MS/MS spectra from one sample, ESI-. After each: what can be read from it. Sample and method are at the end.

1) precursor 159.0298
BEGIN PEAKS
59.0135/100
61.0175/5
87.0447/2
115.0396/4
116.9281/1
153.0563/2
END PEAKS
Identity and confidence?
The ion is C6H7O5-. Eluted at 3.1 min. CE 35.
Annotated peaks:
  115.0396 = C5H7O3- (loss of CO2)
  59.0135 = C2H3O2-

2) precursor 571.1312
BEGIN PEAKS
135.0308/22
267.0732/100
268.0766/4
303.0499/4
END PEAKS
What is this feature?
The ion is C20H24ClN8O10-. Another ion of the same compound would help confirm this. Eluted at 3.5 min. CE 35.
Annotated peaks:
  135.0308 = C5H3N4O-

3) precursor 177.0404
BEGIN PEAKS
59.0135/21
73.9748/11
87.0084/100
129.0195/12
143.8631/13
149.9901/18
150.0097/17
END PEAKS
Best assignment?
C6H9O6-; most likely C6H10O6 as [M-H]-. No structure assigned. Eluted at 4.1 min. CE 35.
Ranked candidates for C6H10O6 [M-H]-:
  Glucosone, O=CC(=O)C(O)C(O)C(O)CO, p=0.19
  2-keto-3-deoxy-d-gluconic acid, O=C(O)C(=O)CC(O)C(O)CO, p=0.06
  2,4-dihydroxy-5-(hydroxymethyl)oxolane-2-carboxylic acid, O=C(O)C1(O)CC(O)C(CO)O1, p=0.06
  2-hydroxy-2-[(1R,2R)-1,2,3-trihydroxypropyl]propanedial, O=CC(O)(C=O)C(O)C(O)CO, p=0.06
  2,3,4-trihydroxy-5-(hydroxymethyl)oxolane-2-carbaldehyde, O=CC1(O)OC(CO)C(O)C1O, p=0.05
  not listed, p=0.58
Annotated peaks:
  129.0195 = C5H5O4- (loss of CH4O2)
  87.0084 = C3H3O3- (loss of C3H6O3)
  59.0135 = C2H3O2-

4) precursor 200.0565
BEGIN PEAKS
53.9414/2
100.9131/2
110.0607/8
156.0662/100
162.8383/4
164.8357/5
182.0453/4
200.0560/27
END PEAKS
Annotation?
Best ion formula, uncertain: C8H10NO5-. Eluted at 4.5 min. CE 35.
Annotated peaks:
  200.0560 = C8H10NO5- precursor
  156.0662 = C7H10NO3- (loss of CO2)
  110.0607 = C6H8NO- (loss of C2H2O4)

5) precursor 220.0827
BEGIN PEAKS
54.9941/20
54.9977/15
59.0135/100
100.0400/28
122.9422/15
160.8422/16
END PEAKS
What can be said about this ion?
C8H14NO6-; most likely C8H15NO6 as [M-H]-. No structure assigned. Eluted at 4.6 min. CE 35.
Ranked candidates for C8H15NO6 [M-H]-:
  N-acetylglucosamine, CC(=O)NC1C(O)OC(CO)C(O)C1O, p=0.29
  N-Acetyl-D-Mannosamine, CC(=O)NC(C=O)C(O)C(O)C(O)CO, p=0.07
  not listed, p=0.64
Annotated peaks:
  100.0400 = C4H6NO2-
  59.0135 = C2H3O2-

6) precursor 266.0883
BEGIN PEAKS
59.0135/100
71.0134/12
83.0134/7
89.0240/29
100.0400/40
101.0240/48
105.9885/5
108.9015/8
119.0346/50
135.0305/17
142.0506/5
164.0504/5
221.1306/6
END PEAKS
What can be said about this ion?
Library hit: N-acetylglucosamine; C8H15NO6; [M+HCOO]-; CC(O)=NC1C(O)OC(CO)C(O)C1O. Alternative with the same formula: N-Acetyl-D-Mannosamine (CC(=O)NC(C=O)C(O)C(O)C(O)CO). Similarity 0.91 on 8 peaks. Eluted at 4.6 min. CE 35.
Annotated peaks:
  142.0506 = C6H8NO3-
  119.0346 = C4H7O4-
  101.0240 = C4H5O3-
  100.0400 = C4H6NO2-
  89.0240 = C3H5O3-
  83.0134 = C4H3O2-
  71.0134 = C3H3O2-
  59.0135 = C2H3O2-

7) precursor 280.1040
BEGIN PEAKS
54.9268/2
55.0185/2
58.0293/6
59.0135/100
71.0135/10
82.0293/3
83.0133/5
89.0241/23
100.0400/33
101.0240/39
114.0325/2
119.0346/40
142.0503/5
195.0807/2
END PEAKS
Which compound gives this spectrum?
The ion is C10H18NO8-. Eluted at 4.6 min. CE 35.
Annotated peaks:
  142.0503 = C6H8NO3-
  119.0346 = C4H7O4-
  101.0240 = C4H5O3-
  100.0400 = C4H6NO2-
  89.0241 = C3H5O3-
  83.0133 = C4H3O2-
  71.0135 = C3H3O2-
  59.0135 = C2H3O2-
  58.0293 = C2H4NO-

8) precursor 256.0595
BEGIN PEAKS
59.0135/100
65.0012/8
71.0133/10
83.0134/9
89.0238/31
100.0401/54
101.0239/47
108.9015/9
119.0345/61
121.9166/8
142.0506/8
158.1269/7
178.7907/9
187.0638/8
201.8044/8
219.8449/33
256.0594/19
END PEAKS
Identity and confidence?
C8H15ClNO6-; most likely C8H15NO6 as [M+Cl]-. No structure assigned. Eluted at 4.7 min. CE 35.
Ranked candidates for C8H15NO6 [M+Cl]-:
  N-acetylglucosamine, CC(=O)NC1C(O)OC(CO)C(O)C1O, p=0.30
  N-Acetyl-D-Mannosamine, CC(=O)NC(C=O)C(O)C(O)C(O)CO, p=0.09
  not listed, p=0.61
Annotated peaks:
  256.0594 = C8H15ClNO6- precursor
  142.0506 = C6H8NO3-
  119.0345 = C4H7O4-
  101.0239 = C4H5O3-
  100.0401 = C4H6NO2-
  89.0238 = C3H5O3-
  83.0134 = C4H3O2-
  71.0133 = C3H3O2-
  59.0135 = C2H3O2-

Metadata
Organism or sample type: Vibrio cholerae
Instrument: Thermo Fusion Orbitrap
Study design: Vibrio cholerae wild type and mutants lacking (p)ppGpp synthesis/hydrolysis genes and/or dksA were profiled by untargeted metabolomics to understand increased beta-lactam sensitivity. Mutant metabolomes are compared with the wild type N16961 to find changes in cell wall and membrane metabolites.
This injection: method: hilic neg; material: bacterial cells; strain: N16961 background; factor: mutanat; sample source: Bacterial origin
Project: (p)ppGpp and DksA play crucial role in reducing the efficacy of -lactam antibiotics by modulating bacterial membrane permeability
